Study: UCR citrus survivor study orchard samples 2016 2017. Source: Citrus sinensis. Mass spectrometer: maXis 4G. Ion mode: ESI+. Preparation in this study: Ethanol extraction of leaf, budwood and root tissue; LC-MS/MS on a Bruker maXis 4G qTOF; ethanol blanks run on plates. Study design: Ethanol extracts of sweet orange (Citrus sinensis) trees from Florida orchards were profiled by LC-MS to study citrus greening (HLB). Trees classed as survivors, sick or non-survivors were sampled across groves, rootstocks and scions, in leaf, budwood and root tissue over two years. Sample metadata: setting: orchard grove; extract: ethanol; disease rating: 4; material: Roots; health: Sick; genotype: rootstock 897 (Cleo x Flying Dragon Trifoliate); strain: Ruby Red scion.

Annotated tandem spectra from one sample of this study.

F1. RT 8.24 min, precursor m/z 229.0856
81.0693 1; 128.0623 1; 131.0483 3 [C9H7O+ (C5H6O2 lost)]; 137.0132 1; 144.0501 1; 147.0439 2 [C9H7O2+ (C5H6O lost)]; 158.0719 1; 159.0445 3 [C10H7O2+ (C4H6O lost)]; 160.0493 1; 165.0707 1; 169.0567 1; 171.0479 1; 173.0597 1 [C11H9O2+ (C3H4O lost)]; 175.0392 20 [C10H7O3+ (C4H6 lost)]; 176.0395 2; 187.0389 9 [C11H7O3+ (C3H6 lost)]; 187.0752 2 [C12H11O2+ (C2H2O lost)]; 188.0821 1; 189.0523 1 [C11H9O3+ (C3H4 lost)]; 201.0580 1; 201.0896 1 [C13H13O2+ (CO lost)]; 202.0608 1; 211.0763 1 [C14H11O2+ (H2O lost)]; 212.0841 1; 213.0547 2 [C13H9O3+ (CH4 lost)]; 214.0615 3; 229.0853 100 [C14H13O3+ (precursor)]
-> Likely formula C14H12O3 ([M+H]+, ion C14H13O3+). Class: Coumarins and derivatives. (p = 0.85).
Structure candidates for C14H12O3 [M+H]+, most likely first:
- Seselin, CC1(C)C=Cc2c(ccc3ccc(=O)oc23)O1 (0.09)
- angenomalin, C=C(C)C1Cc2c(ccc3ccc(=O)oc23)O1 (0.07)
- other (0.84)

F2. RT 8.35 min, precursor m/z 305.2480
81.0700 38 [C6H9+]; 85.0720 13; 91.0506 19; 93.0686 44 [C7H9+]; 95.0848 56 [C7H11+]; 105.0706 53 [C8H9+]; 106.0669 11; 107.0859 12 [C8H11+ (C12H22O2 lost)]; 109.1013 32 [C8H13+ (C12H20O2 lost)]; 113.0555 11; 119.0861 16 [C9H11+ (C11H22O2 lost)]; 123.1155 41 [C9H15+ (C11H18O2 lost)]; 133.0995 52 [C10H13+ (C10H20O2 lost)]; 134.1073 12; 147.1153 100 [C11H15+ (C9H18O2 lost)]; 148.1191 27; 149.0112 13; 149.0252 12; 159.0296 12; 161.1283 16; 176.1524 11; 181.0623 15; 201.1685 13; 203.1697 25; 203.1882 25; 211.1341 19; 222.9408 12; 235.0856 15; 243.9982 12; 260.0949 15; 268.9044 26; 274.9139 13; 285.1040 17; 292.1237 12; 300.6882 13; 305.2479 97 [C20H33O2+ (precursor)]
-> Ion formula C20H33O2+; adduct and structure open. (p = 1.00).
Structure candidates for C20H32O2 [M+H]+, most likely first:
- Drostanolone, CC1CC2(C)C(CCC3C4CCC(O)C4(C)CCC32)CC1=O (0.07)
- 17-Methyl-5alpha-androst-2-ene-1alpha,17beta-diol, CC12C(O)C=CCC1CCC1C2CCC2(C)C1CCC2(C)O (0.03)
- other (0.90)

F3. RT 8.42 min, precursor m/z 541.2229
175.0400 6 [C10H7O3+]; 191.0321 4 [C10H7O4+]; 203.0335 6 [C11H7O4+]; 211.0780 3; 215.0682 2; 217.0492 3; 227.0721 4; 229.0517 3; 229.0861 8 [C14H13O3+]; 239.0656 7; 241.0777 2; 245.0808 58 [C14H13O4+]; 246.0845 13; 250.1589 3; 255.0651 2; 257.0830 11; 271.0978 5 [C16H15O4+]; 279.0781 3; 310.3472 4; 311.1263 9 [C19H19O4+]; 312.1304 2; 313.1401 40 [C19H21O4+]; 314.1460 11; 417.0976 12 [C24H17O7+ (C9H16 lost)]; 418.0981 5; 473.1583 100 [C28H25O7+ (C5H8 lost)]; 474.1639 27; 475.1697 4; 485.1596 21 [C29H25O7+ (C4H8 lost)]; 486.1637 8; 498.4889 4; 507.4973 4; 509.9941 4; 514.1218 2; 539.2062 4; 541.2260 17 [C33H33O7+ (precursor)]
-> Likely formula C33H32O7 ([M+H]+, ion C33H33O7+). Class: Coumarins and derivatives. (p = 0.97)

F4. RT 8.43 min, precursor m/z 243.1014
95.0849 7 [C7H11+ (C8H4O3 lost)]; 119.0460 10; 123.0095 7; 128.0610 5; 131.0488 36 [C9H7O+ (C6H8O2 lost)]; 146.0413 10; 154.0761 5; 155.0873 7; 159.0442 41 [C10H7O2+ (C5H8O lost)]; 163.0348 6; 163.1489 8; 169.0578 5; 173.0579 13 [C11H9O2+ (C4H6O lost)]; 174.0634 6; 176.0375 5; 177.0339 11; 185.0936 5; 187.0419 15; 188.0662 6; 189.0532 66 [C11H9O3+ (C4H6 lost)]; 190.0585 5; 195.0528 6; 197.0590 5 [C13H9O2+ (C2H6O lost)]; 199.0725 6; 201.0231 7; 201.0554 5 [C12H9O3+ (C3H6 lost)]; 202.0981 8; 203.1289 7; 210.9627 8; 213.0492 5; 218.0696 12; 222.0757 6; 227.9995 5; 233.0991 9; 237.0010 6; 243.1023 100 [C15H15O3+ (precursor)]
-> Ion formula C15H15O3+; adduct and structure open. Class: Coumarins and derivatives. (p = 1.00).
Structure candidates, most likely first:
- Meranzin, COc1ccc2ccc(=O)oc2c1CC(O)C(C)(C)O as [M+H-2H2O]+ (0.14)
- Auraptenol, C=C(C)C(O)Cc1c(OC)ccc2ccc(=O)oc12 as [M+H-H2O]+ (0.05)
- 8-(2,3-dihydroxypentyl)-7-methoxychromen-2-one, CCC(O)C(O)Cc1c(OC)ccc2ccc(=O)oc12 as [M+H-2H2O]+ (0.04)
- other (0.77)

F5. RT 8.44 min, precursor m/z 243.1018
79.0607 6; 111.1129 4; 121.0809 4; 131.0487 14 [C9H7O+ (C6H8O2 lost)]; 133.0870 4; 149.1340 3; 156.0932 5; 159.0422 8 [C10H7O2+ (C5H8O lost)]; 160.0451 4; 165.0916 4; 171.0404 4; 173.0583 11 [C11H9O2+ (C4H6O lost)]; 176.0422 4; 182.9243 5; 187.0384 8 [C11H7O3+ (C4H8 lost)]; 188.0728 4; 189.0555 46 [C11H9O3+ (C4H6 lost)]; 190.0598 4; 192.0422 4; 192.8009 6; 195.0562 11; 195.0783 4 [C14H11O+ (CH4O2 lost)]; 199.0435 4; 200.0609 4; 201.0515 23; 203.9715 4; 210.0720 4; 212.1381 7; 213.0587 5; 213.9619 6; 218.0732 5; 227.0207 4; 233.1073 7; 239.0392 6; 239.9372 4; 243.0999 100 [C15H15O3+ (precursor)]
-> Ion formula C15H15O3+; adduct and structure open. Class: Coumarins and derivatives. (p = 0.98).
Structure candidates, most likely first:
- Auraptenol, C=C(C)C(O)Cc1c(OC)ccc2ccc(=O)oc12 as [M+H-H2O]+ (0.31)
- Meranzin, COc1ccc2ccc(=O)oc2c1CC(O)C(C)(C)O as [M+H-2H2O]+ (0.08)
- other (0.61)

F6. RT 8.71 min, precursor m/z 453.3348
121.1017 17 [C9H13+]; 123.1146 13; 127.1114 9 [C8H15O+]; 134.1056 13; 135.1114 13; 145.1026 15; 147.1159 23 [C11H15+]; 156.0917 10; 161.1324 10 [C12H17+]; 163.1130 9; 171.0963 9; 173.1309 11 [C13H17+]; 187.1476 14 [C14H19+]; 199.1452 21; 201.1624 18 [C15H21+]; 209.1257 12; 215.1464 12; 229.0948 10; 229.1603 9; 238.1190 11; 243.1718 13 [C17H23O+]; 280.2220 12; 313.2555 31; 319.2419 26 [C24H31+ (C6H14O3 lost)]; 323.2498 15; 333.2549 15 [C25H33+ (C5H12O3 lost)]; 337.2491 31 [C24H33O+ (C6H12O2 lost)]; 353.2787 10; 363.2646 33 [C26H35O+ (C4H10O2 lost)]; 381.2791 100 [C26H37O2+ (C4H8O lost)]; 382.2819 28; 388.8940 9; 435.3260 82 [C30H43O2+ (H2O lost)]; 436.3309 23; 451.2126 12; 453.3347 97 [C30H45O3+ (precursor)]
-> Ion formula C30H45O3+; adduct and structure open. (p = 0.98)

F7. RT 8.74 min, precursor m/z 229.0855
131.0496 2 [C9H7O+ (C5H6O2 lost)]; 145.1006 1 [C11H13+ (C3O3 lost)]; 147.0461 3; 159.0444 4 [C10H7O2+ (C4H6O lost)]; 165.0714 1; 172.1025 1; 173.0606 1 [C11H9O2+ (C3H4O lost)]; 173.1004 1; 174.0648 1; 175.0395 12 [C10H7O3+ (C4H6 lost)]; 176.0413 1; 183.0772 1; 185.0459 1; 185.0605 1 [C12H9O2+ (C2H4O lost)]; 187.0382 6 [C11H7O3+ (C3H6 lost)]; 187.0773 2; 188.0407 1; 189.0530 1 [C11H9O3+ (C3H4 lost)]; 200.0474 1; 201.0516 1; 201.0929 1; 204.9648 1; 209.1220 1; 212.0810 1; 213.0033 1; 213.0529 3 [C13H9O3+ (CH4 lost)]; 214.0621 1; 229.0854 100 [C14H13O3+ (precursor)]
-> Likely formula C14H12O3 ([M+H]+, ion C14H13O3+). (p = 0.95).
Structure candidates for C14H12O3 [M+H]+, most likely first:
- Seselin, CC1(C)C=Cc2c(ccc3ccc(=O)oc23)O1 (0.09)
- Xanthyletin, CC1(C)C=Cc2cc3ccc(=O)oc3cc2O1 (0.09)
- other (0.82)

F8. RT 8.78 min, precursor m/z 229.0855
126.1534 1; 131.0480 4 [C9H7O+ (C5H6O2 lost)]; 144.0588 1; 145.0642 1 [C10H9O+ (C4H4O2 lost)]; 147.0408 1; 155.0860 1 [C12H11+ (C2H2O3 lost)]; 157.0586 1; 159.0419 4; 168.0598 1; 168.0927 1; 171.0443 1 [C11H7O2+ (C3H6O lost)]; 173.0569 2; 173.0956 1 [C12H13O+ (C2O2 lost)]; 175.0387 14 [C10H7O3+ (C4H6 lost)]; 176.0443 1; 185.0588 1 [C12H9O2+ (C2H4O lost)]; 187.0377 6 [C11H7O3+ (C3H6 lost)]; 187.0751 2 [C12H11O2+ (C2H2O lost)]; 188.0380 1; 189.1331 1; 196.0562 1; 201.0518 1; 201.0919 2 [C13H13O2+ (CO lost)]; 203.0102 1; 211.0749 1 [C14H11O2+ (H2O lost)]; 212.0814 1; 213.0547 1 [C13H9O3+ (CH4 lost)]; 214.0641 2; 216.0729 1; 229.0849 100 [C14H13O3+ (precursor)]
-> Likely formula C14H12O3 ([M+H]+, ion C14H13O3+). (p = 0.96).
Structure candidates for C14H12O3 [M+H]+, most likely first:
- Seselin, CC1(C)C=Cc2c(ccc3ccc(=O)oc23)O1 (0.19)
- Xanthyletin, CC1(C)C=Cc2cc3ccc(=O)oc3cc2O1 (0.11)
- other (0.70)

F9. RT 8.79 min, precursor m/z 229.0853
119.0503 1; 131.0484 2 [C9H7O+ (C5H6O2 lost)]; 145.9602 1; 147.0462 1; 155.0857 1 [C12H11+ (C2H2O3 lost)]; 159.0437 3 [C10H7O2+ (C4H6O lost)]; 160.0487 1; 163.0365 1; 172.0498 1; 173.0593 1 [C11H9O2+ (C3H4O lost)]; 173.0951 1 [C12H13O+ (C2O2 lost)]; 175.0392 11 [C10H7O3+ (C4H6 lost)]; 176.0402 1; 185.0426 1; 187.0384 3 [C11H7O3+ (C3H6 lost)]; 187.0770 2; 188.0418 1; 201.0551 3 [C12H9O3+ (C2H4 lost)]; 201.0890 1 [C13H13O2+ (CO lost)]; 211.0766 1; 213.0519 2; 214.0590 1; 229.0854 100 [C14H13O3+ (precursor)]
-> Likely formula C14H12O3 ([M+H]+, ion C14H13O3+). (p = 0.96).
Structure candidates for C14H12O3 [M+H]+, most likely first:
- Seselin, CC1(C)C=Cc2c(ccc3ccc(=O)oc23)O1 (0.10)
- Xanthyletin, CC1(C)C=Cc2cc3ccc(=O)oc3cc2O1 (0.10)
- other (0.80)

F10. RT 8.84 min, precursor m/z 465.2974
81.0707 4; 83.0839 5 [C6H11+]; 95.0848 2; 97.0650 2; 98.1050 1; 109.1004 4; 121.0254 3; 121.0976 2; 127.0162 4; 135.1131 2; 153.1272 2; 155.0079 3; 159.0347 2; 165.1671 2; 183.0414 11 [C5H12O5P+]; 185.1298 2; 201.0557 6; 220.1140 2; 235.1343 2; 250.0932 1; 250.1569 7; 265.2470 2; 283.1801 3; 330.2335 2; 337.2702 5 [C21H37O3+ (C2H9O4P lost)]; 339.2209 2; 339.2888 100 [C21H39O3+ (C2H7O4P lost)]; 340.2908 24; 341.2923 3; 344.1798 2; 363.2621 3; 403.1795 4; 410.2652 2; 425.6560 2; 442.2111 2; 447.2912 4
-> Likely formula C23H45O7P ([M+H]+, ion C23H46O7P+). Class: Glycerophospholipids. (p = 0.96).
Structure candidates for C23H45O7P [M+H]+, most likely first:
- CCCCCCCCC=CCCCCCCCC(=O)OCC(O)COP(=O)(O)OCC (0.48)
- CCCCCCCCC=CCCCCCCCC(=O)OCC(O)COP(=O)(OC)OC (0.19)
- other (0.33)

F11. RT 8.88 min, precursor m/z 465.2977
79.0510 1; 83.0866 1; 95.0882 2; 97.0664 1; 97.0992 1; 98.9812 2; 99.0821 1; 109.1012 1; 111.1159 2; 135.1156 2; 149.1264 1; 155.0131 1; 171.0612 1; 183.0410 11 [C5H12O5P+]; 184.0427 1; 201.0491 3; 265.2490 1; 285.1635 1; 337.2637 1; 339.1429 1; 339.2898 100 [C21H39O3+ (C2H7O4P lost)]; 340.2931 20; 341.2926 2; 403.1915 2; 404.1967 1; 447.2857 5 [C23H44O6P+ (H2O lost)]; 448.2807 1; 457.1949 1
-> Likely formula C23H45O7P ([M+H]+, ion C23H46O7P+). Class: Glycerophospholipids. (p = 0.98).
Structure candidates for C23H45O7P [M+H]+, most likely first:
- CCCCCCCCC=CCCCCCCCC(=O)OCC(O)COP(=O)(O)OCC (0.48)
- CCCCCCCCC=CCCCCCCCC(=O)OCC(O)COP(=O)(OC)OC (0.19)
- other (0.33)

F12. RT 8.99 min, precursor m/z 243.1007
107.0878 4; 113.0954 5; 121.0975 5; 129.0690 4 [C10H9+ (C5H6O3 lost)]; 131.0515 10; 143.0479 4 [C10H7O+ (C5H8O2 lost)]; 147.1148 5; 155.0591 5; 158.9310 5; 159.0435 7 [C10H7O2+ (C5H8O lost)]; 160.0450 7; 161.0611 7; 165.0678 4; 170.0004 4; 173.0418 4; 173.0640 6; 187.0389 9 [C11H7O3+ (C4H8 lost)]; 187.1053 4; 188.0674 5; 189.0547 68 [C11H9O3+ (C4H6 lost)]; 201.0538 9 [C12H9O3+ (C3H6 lost)]; 202.0571 5; 203.0603 6; 211.0731 11 [C14H11O2+ (CH4O lost)]; 212.9090 4; 215.0669 5; 215.1041 4 [C14H15O2+ (CO lost)]; 218.0660 5; 220.0425 6; 220.0823 8; 223.0676 4; 225.1105 5; 240.0825 7; 241.0361 5; 241.0891 5; 243.1004 100 [C15H15O3+ (precursor)]
-> Ion formula C15H15O3+; adduct and structure open. Class: Coumarins and derivatives. (p = 0.99).
Structure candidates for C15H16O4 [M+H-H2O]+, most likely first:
- Auraptenol, C=C(C)C(O)Cc1c(OC)ccc2ccc(=O)oc12 (0.14)
- other (0.86)
